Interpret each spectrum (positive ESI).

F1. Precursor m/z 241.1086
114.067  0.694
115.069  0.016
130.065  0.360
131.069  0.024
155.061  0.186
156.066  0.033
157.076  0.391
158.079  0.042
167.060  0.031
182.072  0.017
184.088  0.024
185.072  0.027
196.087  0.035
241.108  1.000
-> Tentative composition C13H13N4O+. (p = 0.74). Elutes at 161 s.
Peak assignments: 241.108 precursor; 196.087 C12H10N3+ (loss of CH3NO); 167.060 C11H7N2+ (loss of C2H6N2O); 157.076 C10H9N2+ (loss of C3H4N2O); 155.061 C10H7N2+ (loss of C3H6N2O); 130.065 C9H8N+; 114.067 C4H8N3O+

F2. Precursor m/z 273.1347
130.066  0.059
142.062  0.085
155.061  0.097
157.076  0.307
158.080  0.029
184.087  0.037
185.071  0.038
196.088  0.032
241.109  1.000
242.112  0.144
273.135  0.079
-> Formula only (level 4): C14H16N4O2, [M+H]+. Elutes at 257 s.
Peak assignments: 273.135 precursor; 241.109 C13H13N4O+ (loss of CH4O); 157.076 C10H9N2+; 155.061 C10H7N2+; 142.062 C5H8N3O2+; 130.066 C9H8N+

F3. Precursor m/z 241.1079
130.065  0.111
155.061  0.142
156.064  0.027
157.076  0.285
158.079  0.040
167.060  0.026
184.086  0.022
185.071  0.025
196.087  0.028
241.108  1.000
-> Likely formula C13H12N4O ([M+H]+, ion C13H13N4O+). (p = 0.89). Elutes at 296 s.
Peak assignments: 241.108 precursor; 196.087 C12H10N3+ (loss of CH3NO); 185.071 C11H9N2O+ (loss of C2H4N2); 167.060 C11H7N2+ (loss of C2H6N2O); 157.076 C10H9N2+ (loss of C3H4N2O); 155.061 C10H7N2+ (loss of C3H6N2O); 130.065 C9H8N+
Ranked candidates for C13H12N4O [M+H]+: CN1C(=N)NC(=Cc2c[nH]c3ccccc23)C1=O: 0.25; CNc1nc(O)c(C=C2C=Nc3ccccc32)[nH]1: 0.19; 5-isoquinolin-4-yl-2-methyliminoimidazolidin-4-one, CN=C1NC(=O)C(c2cncc3ccccc23)N1: 0.07; CN1C(=N)NC(=O)C1=Cc1c[nH]c2ccccc12: 0.05; not listed: 0.44

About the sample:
Organism or sample type: Verongula (sponge)
Extract: dichloromethane-methanol (1:1)
Setting: Florida Keys
Method: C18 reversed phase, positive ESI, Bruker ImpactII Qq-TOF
Material: frozen sponge tissue
Dataset: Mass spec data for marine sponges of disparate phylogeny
Keywords: Marine sponge, Natural products
